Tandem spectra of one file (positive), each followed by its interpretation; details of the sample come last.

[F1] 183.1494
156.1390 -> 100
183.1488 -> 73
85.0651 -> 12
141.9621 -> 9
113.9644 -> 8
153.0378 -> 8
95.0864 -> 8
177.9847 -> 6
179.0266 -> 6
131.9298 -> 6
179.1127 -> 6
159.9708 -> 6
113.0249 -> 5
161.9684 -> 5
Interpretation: C10H19N2O+; most likely C10H18N2O as [M+H]+. No structure assigned. Elutes at 179 s.
Structure candidates for C10H18N2O [M+H]+, most likely first: 2-methyl-2-(oxolan-2-ylmethylamino)butanenitrile, CCC(C)(C#N)NCC1CCCO1, p=4% | 2-(oxolan-2-ylmethylamino)pentanenitrile, CCCC(C#N)NCC1CCCO1, p=3% | CN(CC1CCCO1)C(C)(C)C#N, p=3% | something else, p=90%

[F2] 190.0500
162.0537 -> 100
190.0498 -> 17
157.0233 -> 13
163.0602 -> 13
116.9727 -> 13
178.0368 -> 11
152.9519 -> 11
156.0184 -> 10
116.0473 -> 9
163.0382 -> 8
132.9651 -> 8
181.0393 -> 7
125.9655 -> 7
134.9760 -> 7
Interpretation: C10H8NO3+; most likely C10H7NO3 as [M+H]+. No structure assigned. Elutes at 88 s.
Structure candidates for C10H7NO3 [M+H]+, most likely first: Kynurenic acid, O=C(O)c1cc(=O)c2ccccc2[nH]1, p=33% | 8-hydroxy-2-quinolinecarboxylic acid, O=C(O)c1ccc2cccc(O)c2n1, p=8% | something else, p=59%

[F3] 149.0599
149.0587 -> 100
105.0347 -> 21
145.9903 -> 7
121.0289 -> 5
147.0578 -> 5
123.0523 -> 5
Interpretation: C9H9O2+; most likely C9H8O2 as [M+H]+. No structure assigned. Elutes at 302 s.
Structure candidates for C9H8O2 [M+H]+, most likely first: Vinyl benzoate, C=COC(=O)c1ccccc1, p=30% | 2,3-dihydrocyclohepta[b][1,4]dioxine, C1=CC=CC2=C(C=1)OCCO2, p=3% | something else, p=67%

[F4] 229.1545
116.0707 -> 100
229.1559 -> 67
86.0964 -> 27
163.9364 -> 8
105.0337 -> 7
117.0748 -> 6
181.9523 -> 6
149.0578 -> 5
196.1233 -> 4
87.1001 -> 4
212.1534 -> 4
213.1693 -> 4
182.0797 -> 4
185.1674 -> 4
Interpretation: C11H21N2O3+; most likely C11H20N2O3 as [M+H]+. No structure assigned. Elutes at 55 s.

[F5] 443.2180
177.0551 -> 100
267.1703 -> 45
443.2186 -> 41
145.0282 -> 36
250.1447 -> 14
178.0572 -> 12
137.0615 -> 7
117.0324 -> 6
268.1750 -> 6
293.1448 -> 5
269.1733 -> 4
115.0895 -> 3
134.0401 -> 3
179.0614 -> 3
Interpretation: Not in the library, but it fragments like Diferuloyl putrescine (COc1cc(C=CC(=O)NCCCCNC(=O)C=Cc2ccc(O)c(OC)c2)ccc1O) offset by +2.0157 = +H2. Formula C24H30N2O6, [M+H]+. The link is tentative. Elutes at 198 s.

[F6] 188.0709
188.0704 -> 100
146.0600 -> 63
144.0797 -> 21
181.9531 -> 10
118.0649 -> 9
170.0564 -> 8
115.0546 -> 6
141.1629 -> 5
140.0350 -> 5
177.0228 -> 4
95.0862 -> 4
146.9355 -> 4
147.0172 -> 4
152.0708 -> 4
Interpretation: The ion is C11H10NO2+. Elutes at 54 s.

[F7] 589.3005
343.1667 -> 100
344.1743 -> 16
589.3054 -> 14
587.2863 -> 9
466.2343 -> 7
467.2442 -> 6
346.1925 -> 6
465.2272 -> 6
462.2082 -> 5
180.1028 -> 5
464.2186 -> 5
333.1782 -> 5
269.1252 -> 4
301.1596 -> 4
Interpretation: C33H41N4O6+; most likely C33H40N4O6 as [M+H]+. No structure assigned. Elutes at 246 s.
Structure candidates for C33H40N4O6 [M+H]+, most likely first: CC=C1C(=Cc2[nH]c(C=C3N=C(CC4NC(=O)C(CC)=C4C)C(C)=C3CCC(=O)O)c(CCC(=O)O)c2C)NC(=O)C1C (in silico), p=12% | something else, p=88%

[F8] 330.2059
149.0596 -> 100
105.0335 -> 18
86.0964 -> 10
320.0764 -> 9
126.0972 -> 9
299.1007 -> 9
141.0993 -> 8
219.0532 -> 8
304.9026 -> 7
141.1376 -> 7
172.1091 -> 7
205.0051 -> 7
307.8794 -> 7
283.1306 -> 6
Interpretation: The ion is C20H28NO3+. Elutes at 58 s.

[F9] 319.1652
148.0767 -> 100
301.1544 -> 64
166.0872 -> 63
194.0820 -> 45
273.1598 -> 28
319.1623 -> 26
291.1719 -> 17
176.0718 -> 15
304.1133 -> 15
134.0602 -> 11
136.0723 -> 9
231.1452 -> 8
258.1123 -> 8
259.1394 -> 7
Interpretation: C17H23N2O4+; most likely C17H22N2O4 as [M+H]+. No structure assigned. Elutes at 192 s.

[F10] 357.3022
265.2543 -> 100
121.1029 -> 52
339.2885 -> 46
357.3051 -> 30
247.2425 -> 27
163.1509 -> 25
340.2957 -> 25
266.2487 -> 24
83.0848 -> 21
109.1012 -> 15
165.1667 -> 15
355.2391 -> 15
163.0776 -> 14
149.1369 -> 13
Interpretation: The ion is C21H41O4+. Elutes at 425 s.

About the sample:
Organism or sample type: Homo sapiens
Mass spectrometer: impact
Clinical group: healthy
Method: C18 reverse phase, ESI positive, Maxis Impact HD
Material: feces
Time: day 18
Extract: ethanol-water (9:1)
Data set: Malawi Legume Study
